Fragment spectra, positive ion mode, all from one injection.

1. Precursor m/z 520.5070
67.0548(41) [C5H7+]  82.0656(172) [C5H8N+]  96.0812(43) [C6H10N+]  252.2684(82) [C17H34N+]  264.2682(999) [C18H34N+]  282.2787(94) [C18H36NO+]
520.5087(111) [C34H66NO2+ precursor]
The ion is C34H66NO2+. Class: Sphingolipids. RT 244 s.

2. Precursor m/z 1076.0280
82.0657(174) [C5H8N+]  252.2684(78) [C17H34N+]  264.2682(999) [C18H34N+]  282.2787(72) [C18H36NO+]  470.3284(45)  502.4958(98)
520.5078(519)  580.4791(46)  672.6305(44)  704.9473(49)  1001.8690(50)
The ion is C68H135N2O6+. Class: Sphingolipids. RT 247 s.

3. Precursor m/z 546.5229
55.0550(43) [C4H7+]  56.0502(47) [C3H6N+]  67.0548(67) [C5H7+]  81.0704(49) [C6H9+]  82.0657(204) [C5H8N+]  95.0859(41) [C7H11+]
96.0812(45) [C6H10N+]  250.2523(71) [C17H32N+]  262.2526(999) [C18H32N+]  264.2680(185) [C18H34N+]  280.2628(109) [C18H34NO+]  546.5253(121) [C36H68NO2+ precursor]
The ion is C36H68NO2+. RT 248 s.

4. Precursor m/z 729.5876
60.0815(52) [C3H10N+]  86.0969(291) [C5H12N+]  125.0000(189) [C2H6O4P+]  184.0734(999) [C5H15NO4P+]
SM 36:2;O2, C41H81N2O6P, [M+H]+; sphingomyelin by its class-specific fragments. RT 248 s.

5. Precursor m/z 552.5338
60.0450(71) [C2H6NO+]  67.0547(77) [C5H7+]  69.0705(55) [C5H9+]  79.0547(54) [C6H7+]  81.0702(62) [C6H9+]  82.0658(249) [C5H8N+]
95.0861(55) [C7H11+]  161.9169(45)  184.8955(46)  250.2525(69) [C17H32N+]  264.2682(999) [C18H34N+]  275.0230(50)
278.2840(437) [C19H36N+]  282.2773(109)  534.5237(203) [C35H68NO2+]  552.5414(178) [C35H70NO3+ precursor]
Likely formula C35H69NO3 ([M+H]+, ion C35H70NO3+). Class: Sphingolipids. RT 252 s.

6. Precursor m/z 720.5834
60.0815(59) [C3H10N+]  86.0969(280) [C5H12N+]  125.0000(198) [C2H6O4P+]  184.0734(999) [C5H15NO4P+]
The ion is C40H83NO7P+. Class: Glycerophospholipids. RT 257 s.

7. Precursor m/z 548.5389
56.0502(40) [C3H6N+]  67.0548(46) [C5H7+]  82.0657(208) [C5H8N+]  96.0812(50) [C6H10N+]  252.2684(83) [C17H34N+]  264.2683(999) [C18H34N+]
282.2788(106) [C18H36NO+]  548.5405(112) [C36H70NO2+ precursor]
The ion is C36H70NO2+. Class: Sphingolipids. RT 261 s.

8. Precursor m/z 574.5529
56.0501(47) [C3H6N+]  67.0549(49) [C5H7+]  81.0704(50) [C6H9+]  82.0656(215) [C5H8N+]  95.0861(51) [C7H11+]  96.0812(47) [C6H10N+]
250.2526(72) [C17H32N+]  262.2526(999) [C18H32N+]  280.2632(94) [C18H34NO+]  574.5563(110) [C38H72NO2+ precursor]
The ion is C38H72NO2+. RT 264 s.

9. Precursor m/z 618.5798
55.0549(76) [C4H7+]  56.0501(82) [C3H6N+]  67.0549(98) [C5H7+]  81.0705(100) [C6H9+]  82.0658(222) [C5H8N+]  95.0854(70) [C7H11+]
114.8936(41)  121.1007(44) [C9H13+]  262.2524(128) [C18H32N+]  264.2685(999) [C18H34N+]  282.2786(78) [C18H36NO+]  548.3932(51)
582.5572(82)  600.5692(160)
Head-group and chain ions give ceramide: Cer 18:1;O2/22:2, C40H75NO3, [M+H]+. RT 266 s.

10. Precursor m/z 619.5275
55.0549(433) [C4H7+]  57.0707(232) [C4H9+]  67.0549(797) [C5H7+]  69.0705(580) [C5H9+]  79.0547(234) [C6H7+]  81.0704(999) [C6H9+]
83.0859(404) [C6H11+]  93.0704(312) [C7H9+]  95.0859(876) [C7H11+]  97.1015(234) [C7H13+]  107.0857(277) [C8H11+]  109.1013(408) [C8H13+]
121.1012(224) [C9H13+]  337.2737(207)  339.2883(207)  527.4808(196)  601.5178(493)  619.5267(906) [C39H71O5+ precursor]
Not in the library, but it fragments like DG 36:2 offset by -2.0157 = -H2. (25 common, 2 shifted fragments) Ion C39H71O5+, neutral C39H70O5. Reads as two fewer hydrogens (one more ring or double bond). The formula is firmer than the structure. RT 272 s.

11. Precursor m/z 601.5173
55.0550(156) [C4H7+]  57.0706(59) [C4H9+]  67.0549(388) [C5H7+]  69.0705(193) [C5H9+]  79.0547(140) [C6H7+]  81.0704(465) [C6H9+]
83.0861(118) [C6H11+]  91.0546(43) [C7H7+]  93.0702(107) [C7H9+]  95.0859(366) [C7H11+]  97.1017(72) [C7H13+]  107.0861(72) [C8H11+]
109.1015(153) [C8H13+]  119.0860(41) [C9H11+]  121.1010(110) [C9H13+]  123.1175(67) [C9H15+]  135.1169(52) [C10H15+]  601.5186(999) [C39H69O4+ precursor]
Likely formula C39H70O5 ([M+H-H2O]+, ion C39H69O4+). RT 272 s.

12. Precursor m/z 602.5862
55.0550(62) [C4H7+]  56.0501(45) [C3H6N+]  67.0550(86) [C5H7+]  69.0705(44) [C5H9+]  79.0547(55) [C6H7+]  81.0704(97) [C6H9+]
82.0656(230) [C5H8N+]  93.0703(53) [C7H9+]  95.0860(71) [C7H11+]  96.0812(45) [C6H10N+]  250.2530(77) [C17H32N+]  262.2526(999) [C18H32N+]
264.2685(263) [C18H34N+]  280.2636(143) [C18H34NO+]  584.5744(41)  602.5920(132) [C40H76NO2+ precursor]
The ion is C40H76NO2+. Class: Fatty Acyls. RT 284 s.

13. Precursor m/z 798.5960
60.0815(65) [C3H10N+]  86.0969(298) [C5H12N+]  124.9999(221) [C2H6O4P+]  184.0733(999) [C5H15NO4P+]  185.0770(52)
The ion is C45H85NO8P+. Class: Glycerophospholipids. RT 288 s.

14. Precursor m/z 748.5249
55.0549(102) [C4H7+]  67.0548(350) [C5H7+]  69.0706(166) [C5H9+]  79.0548(250) [C6H7+]  81.0704(286) [C6H9+]  86.0969(269) [C5H12N+]
91.0547(332) [C7H7+]  93.0702(220) [C7H9+]  95.0860(189) [C7H11+]  105.0701(184) [C8H9+]  119.0856(164) [C9H11+]  125.0000(232) [C2H6O4P+]
131.0856(94) [C10H11+]  184.0733(999) [C5H15NO4P+]  185.0768(166)  361.2729(590) [C23H37O3+]  385.2734(129)  388.2614(243) [C20H39NO4P+]
The ion is C43H75NO7P+. Class: Glycerophospholipids. RT 305 s.

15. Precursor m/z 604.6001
67.0548(56) [C5H7+]  79.0548(44) [C6H7+]  81.0703(49) [C6H9+]  82.0656(172) [C5H8N+]  252.2683(78) [C17H34N+]  264.2681(999) [C18H34N+]
282.2785(108) [C18H36NO+]  604.6074(114) [C40H78NO2+ precursor]
ceramide; Cer 18:1;O2/22:0; C40H79NO3; [M+H-H2O]+. Double-bond positions are not determined. RT 306 s.

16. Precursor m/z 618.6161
67.0548(53) [C5H7+]  81.0705(41) [C6H9+]  82.0657(182) [C5H8N+]  252.2684(76) [C17H34N+]  264.2684(999) [C18H34N+]  282.2787(87) [C18H36NO+]
618.6191(116) [C41H80NO2+ precursor]
The ion is C41H80NO2+. Class: Sphingolipids. RT 321 s.

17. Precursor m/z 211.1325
55.0549(116) [C4H7+]  56.9654(119)  67.0549(135) [C5H7+]  69.0704(131) [C5H9+]  80.9484(124)  81.0704(140) [C6H9+]
95.0496(155) [C6H7O+]  95.0861(164) [C7H11+]  99.0444(103) [C5H7O2+]  105.0339(999) [C7H5O+]  105.0702(115) [C8H9+]  109.1014(123) [C8H13+]
135.1166(92) [C10H15+]  139.1231(160)  140.1268(294)  149.0598(872) [C9H9O2+]  187.9166(459)  205.9274(372)
Likely formula C12H18O3 ([M+H]+, ion C12H19O3+). RT 392 s.

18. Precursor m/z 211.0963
56.9654(104)  57.0706(86) [C4H9+]  67.0548(134) [C5H7+]  80.9483(92)  81.0705(192) [C6H9+]  95.0497(143) [C6H7O+]
95.0859(212) [C7H11+]  99.0443(88) [C5H7O2+]  105.0338(888) [C7H5O+]  105.0704(89) [C8H9+]  109.1014(111) [C8H13+]  137.0597(99) [C8H9O2+]
140.1266(88)  149.0597(999) [C9H9O2+]  165.0915(94) [C10H13O2+]  187.9165(381)  193.1228(104)  205.9275(263)
Likely formula C11H14O4 ([M+H]+, ion C11H15O4+). RT 410 s.
Possible structures for C11H14O4 [M+H]+ (probability): 2-(2-Hydroxyethoxy)ethyl benzoate, O=C(OCCOCCO)c1ccccc1 (45%); not listed (55%)

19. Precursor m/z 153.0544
65.0392(359) [C5H5+]  67.0548(99) [C5H7+]  70.9424(225)  79.0548(240) [C6H7+]  81.0704(95) [C6H9+]  83.0497(315) [C5H7O+]
93.0339(159) [C6H5O+]  93.0703(240)  95.0495(133) [C6H7O+]  97.0651(115) [C6H9O+]  107.0858(204)  110.0354(331)
111.0443(999) [C6H7O2+]  111.0808(95)  111.9686(284)  125.0599(558) [C7H9O2+]  129.9790(111)  153.0547(358) [C8H9O3+ precursor]
The ion is C8H9O3+. RT 429 s.

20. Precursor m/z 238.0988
55.9352(133)  56.9657(107)  70.9061(82)  84.9602(193)  107.9670(179)  121.1012(69) [C9H13+]
125.0154(936) [C7H6Cl+]  144.0936(100) [C11H12+•]  163.0311(158) [C10H8Cl+]  164.9166(78)  167.0500(89)  179.0622(300) [C11H12Cl+]
181.9189(82)  184.9132(79)  207.0574(213) [C12H12ClO+]  214.9221(82)  220.0877(310)  238.0988(999) [C13H17ClNO+ precursor]
The ion is C13H17ClNO+. RT 438 s.

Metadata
Source: Golden Syrian hamster
Acquired on: Q Exactive Plus
Run details: treatment: antibiotics; material: gut; health: infected with Leishmania donovani; method: C8 column, positive mode, Q Exactive Plus
Study: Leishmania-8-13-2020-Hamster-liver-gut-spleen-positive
